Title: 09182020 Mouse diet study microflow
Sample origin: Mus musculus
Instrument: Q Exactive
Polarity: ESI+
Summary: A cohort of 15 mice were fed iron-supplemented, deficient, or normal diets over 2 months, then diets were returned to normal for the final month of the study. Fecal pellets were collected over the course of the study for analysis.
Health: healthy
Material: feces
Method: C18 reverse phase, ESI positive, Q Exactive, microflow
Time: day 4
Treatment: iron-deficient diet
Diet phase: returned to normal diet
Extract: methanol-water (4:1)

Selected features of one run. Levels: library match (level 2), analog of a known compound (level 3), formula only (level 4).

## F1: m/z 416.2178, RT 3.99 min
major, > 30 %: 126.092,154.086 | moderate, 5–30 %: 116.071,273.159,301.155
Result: C22H30N3O5+; most likely C22H29N3O5 as [M+H]+. No structure assigned. (p = 1.00).
Annotated peaks: 116.071: C5H10NO2+ | 126.092: C7H12NO+ | 154.086: C8H12NO2+ | 301.155: C17H21N2O3+

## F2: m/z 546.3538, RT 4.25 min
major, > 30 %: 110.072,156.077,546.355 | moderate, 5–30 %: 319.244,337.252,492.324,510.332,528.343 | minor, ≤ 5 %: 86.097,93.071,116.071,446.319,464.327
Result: C30H48N3O6+; most likely C30H47N3O6 as [M+H]+. No structure assigned. Class: Steroids and steroid derivatives. (p = 0.98).
Chance of each structure for C30H47N3O6 [M+H]+: His-CA, CC(CCC(=O)NC(Cc1cnc[nH]1)C(=O)O)C1CCC2C3C(O)CC4CC(O)CCC4(C)C3CC(O)C12C: 0.14 | His-bMCA, CC(CCC(=O)NC(Cc1cnc[nH]1)C(=O)O)C1CCC2C3C(O)C(O)C4CC(O)CCC4(C)C3CCC12C (in silico): 0.08 | something else: 0.78
Annotated peaks: 86.097: C5H12N+ | 110.072: C5H8N3+ | 116.071: C5H10NO2+ | 156.077: C6H10N3O2+ | 319.244: C24H31+ | 337.252: C22H31N3+• | 446.319: C29H40N3O+ | 492.324: C30H42N3O3+ (3 H2O lost) | 528.343: C30H46N3O5+ (H2O lost) | 546.355: C30H48N3O6+ (precursor)

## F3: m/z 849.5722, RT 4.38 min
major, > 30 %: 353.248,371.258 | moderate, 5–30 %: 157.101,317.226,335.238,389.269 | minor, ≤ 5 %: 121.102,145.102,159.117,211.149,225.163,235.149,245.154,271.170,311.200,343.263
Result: Composition C48H81O12+; not identified further. Class: Steroids and steroid derivatives. (p = 1.00).
Chance of each structure for C24H40O6 [2M+H]+: CC(CCC(=O)O)C1CCC2C3C(O)C(O)C4CC(O)CCC4(C)C3CC(O)C12C: 0.30 | 1beta-Hydroxycholic acid, CC(CCC(=O)O)C1CCC2C3C(O)CC4CC(O)CC(O)C4(C)C3CC(O)C12C: 0.07 | 2b-Hydroxycholate, CC(CCC(=O)O)C1CCC2C3C(O)CC4CC(O)C(O)CC4(C)C3CC(O)C12C: 0.06 | CC(CCC(=O)O)C1CCC2C3C(O)CC4(O)CC(O)CCC4(C)C3CC(O)C12C: 0.04 | something else: 0.53
Annotated peaks: 157.101: C12H13+ | 211.149: C16H19+ | 225.163: C17H21+ | 245.154: C16H21O2+ | 317.226: C24H29+ | 335.238: C24H31O+ | 353.248: C24H33O2+ | 371.258: C24H35O3+ | 389.269: C24H37O4+

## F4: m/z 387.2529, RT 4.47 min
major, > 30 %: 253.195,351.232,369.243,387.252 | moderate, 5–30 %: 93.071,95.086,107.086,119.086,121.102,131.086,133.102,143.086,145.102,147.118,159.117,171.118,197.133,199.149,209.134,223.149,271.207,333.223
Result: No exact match. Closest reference: 5,9-dimethyltetracyclo[11.2.1.0,.0,]hexadecane-5,14-dicarboxylic acid, CC1(C(=O)O)CCCC2(C)C3CCC4CC3(CCC12)CC4C(=O)O ([M+H-H2O]+ 317.2111), shifted by +70.0419 (+C4H6O). Ion formula C24H35O4+. Treat the relationship as a lead only.
Annotated peaks: 95.086: C7H11+ | 107.086: C8H11+ | 119.086: C9H11+ | 133.102: C10H13+ | 145.102: C11H13+ | 147.118: C11H15+ | 159.117: C12H15+ | 171.118: C13H15+ | 197.133: C15H17+ | 199.149: C15H19+ | 253.195: C19H25+ | 271.207: C19H27O+ | 333.223: C24H29O+ (3 H2O lost) | 351.232: C24H31O2+ (2 H2O lost) | 369.243: C24H33O3+ (H2O lost) | 387.252: C24H35O4+ (precursor)

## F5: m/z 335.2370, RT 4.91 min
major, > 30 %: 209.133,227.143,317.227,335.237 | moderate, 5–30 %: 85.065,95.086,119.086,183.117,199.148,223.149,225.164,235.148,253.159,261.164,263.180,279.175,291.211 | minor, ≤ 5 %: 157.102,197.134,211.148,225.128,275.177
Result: Ion formula probably C24H31O+. (p = 0.85).
Annotated peaks: 85.065: C5H9O+ | 95.086: C7H11+ | 119.086: C9H11+ | 157.102: C12H13+ | 183.117: C14H15+ | 197.134: C15H17+ | 209.133: C16H17+ | 211.148: C16H19+ | 223.149: C17H19+ | 225.128: C16H17O+ | 225.164: C17H21+ | 227.143: C16H19O+ | 235.148: C18H19+ | 253.159: C18H21O+ (C6H10 lost) | 261.164: C20H21+ (C4H10O lost) | 263.180: C20H23+ (C4H8O lost) | 279.175: C20H23O+ (C4H8 lost) | 291.211: C22H27+ (C2H4O lost) | 317.227: C24H29+ (H2O lost) | 335.237: C24H31O+ (precursor)

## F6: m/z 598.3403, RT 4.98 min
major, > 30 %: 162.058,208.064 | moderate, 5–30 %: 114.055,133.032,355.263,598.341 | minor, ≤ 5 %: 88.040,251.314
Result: C31H52NO8S+; most likely C31H51NO8S as [M+H]+. No structure assigned. Class: Steroids and steroid derivatives. (p = 0.99).
Chance of each structure for C31H51NO8S [M+H]+: CSCCC(NCC(=O)OC1CCC2(C)C(C1)CC(O)C1C2CC(O)C2(C)C(C(C)CCC(=O)O)CCC12)C(=O)O (in silico): 0.17 | something else: 0.83
Annotated peaks: 114.055: C5H8NO2+ | 133.032: C5H9O2S+ | 162.058: C6H12NO2S+ | 208.064: C7H14NO4S+ | 598.341: C31H52NO8S+ (precursor)

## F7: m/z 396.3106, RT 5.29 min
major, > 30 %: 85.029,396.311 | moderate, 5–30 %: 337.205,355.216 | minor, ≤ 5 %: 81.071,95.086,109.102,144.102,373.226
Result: Composition C23H42NO4+; not identified further. Class: Fatty Acyls. (p = 1.00).
Annotated peaks: 85.029: C4H5O2+ | 95.086: C7H11+ | 396.311: C23H42NO4+ (precursor)

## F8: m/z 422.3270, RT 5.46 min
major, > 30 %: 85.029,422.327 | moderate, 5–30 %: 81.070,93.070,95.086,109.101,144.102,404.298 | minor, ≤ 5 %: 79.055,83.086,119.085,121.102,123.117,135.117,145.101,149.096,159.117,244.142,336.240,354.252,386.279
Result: Composition C25H44NO4+; not identified further. Class: Fatty Acyls. (p = 1.00).
Annotated peaks: 79.055: C6H7+ | 81.070: C6H9+ | 85.029: C4H5O2+ | 93.070: C7H9+ | 95.086: C7H11+ | 109.101: C8H13+ | 144.102: C7H14NO2+ | 422.327: C25H44NO4+ (precursor)

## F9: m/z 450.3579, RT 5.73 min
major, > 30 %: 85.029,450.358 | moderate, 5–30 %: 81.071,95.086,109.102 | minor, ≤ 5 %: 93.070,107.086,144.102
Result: acylcarnitine; CAR 20:3; C27H47NO4; [M+H]+. The chain is known only by its carbons and double bonds.
Annotated peaks: 81.071: C6H9+ | 85.029: C4H5O2+ | 95.086: C7H11+ | 109.102: C8H13+ | 144.102: C7H14NO2+ | 450.358: C27H48NO4+ (precursor)

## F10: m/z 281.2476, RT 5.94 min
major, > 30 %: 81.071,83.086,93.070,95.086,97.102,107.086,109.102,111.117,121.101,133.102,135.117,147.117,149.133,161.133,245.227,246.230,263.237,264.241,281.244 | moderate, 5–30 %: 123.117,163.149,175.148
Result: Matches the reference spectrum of FA 18:2: C18H32O2, ion [M+H]+.
Annotated peaks: 81.071: C6H9+ | 83.086: C6H11+ | 93.070: C7H9+ | 95.086: C7H11+ | 97.102: C7H13+ | 107.086: C8H11+ | 109.102: C8H13+ | 111.117: C8H15+ | 123.117: C9H15+ | 133.102: C10H13+ | 135.117: C10H15+ | 147.117: C11H15+ | 149.133: C11H17+ | 163.149: C12H19+ | 245.227: C18H29+ (2 H2O lost) | 263.237: C18H31O+ (H2O lost)

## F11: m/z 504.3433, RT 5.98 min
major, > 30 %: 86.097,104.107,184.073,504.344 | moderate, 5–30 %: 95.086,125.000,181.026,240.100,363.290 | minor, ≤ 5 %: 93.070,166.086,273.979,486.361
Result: C26H51NO6P+; most likely C26H50NO6P as [M+H]+. No structure assigned. Class: Glycerophospholipids. (p = 0.93).
Annotated peaks: 86.097: C5H12N+ | 95.086: C7H11+ | 104.107: C5H14NO+ | 125.000: C2H6O4P+ | 166.086: C9H12NO2+ | 181.026: C5H10O5P+ | 184.073: C5H15NO4P+ | 240.100: C8H19NO5P+ | 363.290: C23H39O3+ | 504.344: C26H51NO6P+ (precursor)

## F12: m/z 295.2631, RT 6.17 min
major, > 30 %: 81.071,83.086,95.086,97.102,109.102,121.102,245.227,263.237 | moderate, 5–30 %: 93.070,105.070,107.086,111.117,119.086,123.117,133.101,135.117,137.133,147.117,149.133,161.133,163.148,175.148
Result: Composition C19H35O2+; not identified further. (p = 1.00).
Annotated peaks: 81.071: C6H9+ | 83.086: C6H11+ | 93.070: C7H9+ | 95.086: C7H11+ | 97.102: C7H13+ | 105.070: C8H9+ | 107.086: C8H11+ | 109.102: C8H13+ | 111.117: C8H15+ | 119.086: C9H11+ | 123.117: C9H15+ | 133.101: C10H13+ | 135.117: C10H15+ | 137.133: C10H17+ | 147.117: C11H15+ | 149.133: C11H17+ | 161.133: C12H17+ | 163.148: C12H19+ | 245.227: C18H29+ (CH6O2 lost) | 263.237: C18H31O+ (CH4O lost)

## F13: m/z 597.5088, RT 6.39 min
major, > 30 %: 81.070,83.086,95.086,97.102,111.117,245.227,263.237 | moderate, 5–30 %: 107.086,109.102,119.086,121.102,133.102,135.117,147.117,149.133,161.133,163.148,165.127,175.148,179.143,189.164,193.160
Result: Composition C36H69O6+; not identified further. Class: Fatty Acyls. (p = 0.92).
Annotated peaks: 81.070: C6H9+ | 83.086: C6H11+ | 95.086: C7H11+ | 97.102: C7H13+ | 107.086: C8H11+ | 109.102: C8H13+ | 111.117: C8H15+ | 119.086: C9H11+ | 133.102: C10H13+ | 135.117: C10H15+ | 147.117: C11H15+ | 149.133: C11H17+ | 161.133: C12H17+ | 163.148: C12H19+ | 165.127: C11H17O+ | 175.148: C13H19+ | 179.143: C12H19O+ | 189.164: C14H21+ | 193.160: C13H21O+ | 245.227: C18H29+ | 263.237: C18H31O+

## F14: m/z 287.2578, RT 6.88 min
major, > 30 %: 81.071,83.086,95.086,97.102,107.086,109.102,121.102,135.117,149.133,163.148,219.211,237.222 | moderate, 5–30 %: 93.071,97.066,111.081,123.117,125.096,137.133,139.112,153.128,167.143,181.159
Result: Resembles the [M+H]+ spectrum of FA 16:1 methyl ester (m/z 269.2475); the precursor differs by +H2O. Ion formula C17H35O3+. Most simply water added: a hydrated form, or a less dehydrated ion of the same compound, position undetermined.
Annotated peaks: 81.071: C6H9+ | 83.086: C6H11+ | 93.071: C7H9+ | 95.086: C7H11+ | 97.066: C6H9O+ | 97.102: C7H13+ | 107.086: C8H11+ | 109.102: C8H13+ | 111.081: C7H11O+ | 123.117: C9H15+ | 125.096: C8H13O+ | 135.117: C10H15+ | 137.133: C10H17+ | 139.112: C9H15O+ | 149.133: C11H17+ | 153.128: C10H17O+ | 219.211: C16H27+ (CH8O3 lost) | 237.222: C16H29O+ (CH6O2 lost)

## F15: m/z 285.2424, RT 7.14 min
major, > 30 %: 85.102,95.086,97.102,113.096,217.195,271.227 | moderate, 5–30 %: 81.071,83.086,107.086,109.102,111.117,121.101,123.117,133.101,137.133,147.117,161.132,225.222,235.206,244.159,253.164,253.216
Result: Composition C17H33O3+; not identified further. (p = 1.00).
Annotated peaks: 81.071: C6H9+ | 83.086: C6H11+ | 85.102: C6H13+ | 95.086: C7H11+ | 97.102: C7H13+ | 107.086: C8H11+ | 109.102: C8H13+ | 111.117: C8H15+ | 113.096: C7H13O+ | 123.117: C9H15+ | 133.101: C10H13+ | 137.133: C10H17+ | 147.117: C11H15+ | 217.195: C16H25+ (CH8O3 lost) | 225.222: C15H29O+ (C2H4O2 lost) | 235.206: C16H27O+ (CH6O2 lost) | 253.216: C16H29O2+ (CH4O lost) | 271.227: C16H31O3+ (CH2 lost)

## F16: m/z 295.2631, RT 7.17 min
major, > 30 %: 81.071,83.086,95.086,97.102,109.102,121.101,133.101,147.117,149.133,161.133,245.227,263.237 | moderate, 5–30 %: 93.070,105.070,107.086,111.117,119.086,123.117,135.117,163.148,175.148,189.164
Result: Composition C19H35O2+; not identified further. Class: Fatty Acyls. (p = 1.00).
Annotated peaks: 81.071: C6H9+ | 83.086: C6H11+ | 93.070: C7H9+ | 95.086: C7H11+ | 97.102: C7H13+ | 105.070: C8H9+ | 107.086: C8H11+ | 109.102: C8H13+ | 111.117: C8H15+ | 119.086: C9H11+ | 123.117: C9H15+ | 133.101: C10H13+ | 135.117: C10H15+ | 147.117: C11H15+ | 149.133: C11H17+ | 161.133: C12H17+ | 163.148: C12H19+ | 245.227: C18H29+ (CH6O2 lost) | 263.237: C18H31O+ (CH4O lost)

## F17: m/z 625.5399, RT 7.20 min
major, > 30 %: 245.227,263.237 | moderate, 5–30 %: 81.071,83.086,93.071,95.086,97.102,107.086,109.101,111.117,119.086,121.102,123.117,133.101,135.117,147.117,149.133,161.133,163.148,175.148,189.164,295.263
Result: Composition C38H73O6+; not identified further. (p = 0.97).
Annotated peaks: 81.071: C6H9+ | 83.086: C6H11+ | 93.071: C7H9+ | 95.086: C7H11+ | 97.102: C7H13+ | 107.086: C8H11+ | 109.101: C8H13+ | 111.117: C8H15+ | 119.086: C9H11+ | 123.117: C9H15+ | 133.101: C10H13+ | 135.117: C10H15+ | 147.117: C11H15+ | 149.133: C11H17+ | 161.133: C12H17+ | 163.148: C12H19+ | 175.148: C13H19+ | 189.164: C14H21+ | 245.227: C18H29+ | 263.237: C18H31O+

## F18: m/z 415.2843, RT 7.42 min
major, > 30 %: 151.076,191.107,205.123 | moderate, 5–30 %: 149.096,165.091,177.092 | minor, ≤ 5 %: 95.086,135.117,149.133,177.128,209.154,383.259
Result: Composition C26H39O4+; not identified further. Class: Prenol lipids. (p = 1.00).
Annotated peaks: 95.086: C7H11+ | 149.096: C10H13O+ | 151.076: C9H11O2+ | 165.091: C10H13O2+ | 177.092: C11H13O2+ | 177.128: C12H17O+ | 191.107: C12H15O2+ | 205.123: C13H17O2+

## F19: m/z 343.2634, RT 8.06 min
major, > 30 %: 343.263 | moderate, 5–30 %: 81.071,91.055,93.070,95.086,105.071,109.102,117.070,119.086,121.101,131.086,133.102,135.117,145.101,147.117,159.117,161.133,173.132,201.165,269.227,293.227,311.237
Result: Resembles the [M+H]+ spectrum of FA 22:6 (m/z 329.2475); the precursor differs by +CH2. So [M+H]+ of C23H34O2. Probably one more CH2 (methylated form or homolog); the site is not known. Treat the relationship as a lead only.
Annotated peaks: 81.071: C6H9+ | 91.055: C7H7+ | 93.070: C7H9+ | 95.086: C7H11+ | 105.071: C8H9+ | 109.102: C8H13+ | 117.070: C9H9+ | 119.086: C9H11+ | 131.086: C10H11+ | 133.102: C10H13+ | 135.117: C10H15+ | 145.101: C11H13+ | 147.117: C11H15+ | 159.117: C12H15+ | 161.133: C12H17+ | 173.132: C13H17+ | 201.165: C15H21+ | 269.227: C20H29+ (C3H6O2 lost) | 293.227: C22H29+ (CH6O2 lost) | 311.237: C22H31O+ (CH4O lost) | 343.263: C23H35O2+ (precursor)

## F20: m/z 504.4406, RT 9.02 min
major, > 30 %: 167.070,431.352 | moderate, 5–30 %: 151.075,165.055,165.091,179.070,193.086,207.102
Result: Ion formula probably C32H58NO3+. (p = 0.61).
Annotated peaks: 151.075: C9H11O2+ | 165.055: C9H9O3+ | 165.091: C10H13O2+ | 167.070: C9H11O3+ | 179.070: C10H11O3+ | 193.086: C11H13O3+ | 207.102: C12H15O3+ | 431.352: C28H47O3+ (C4H11N lost)
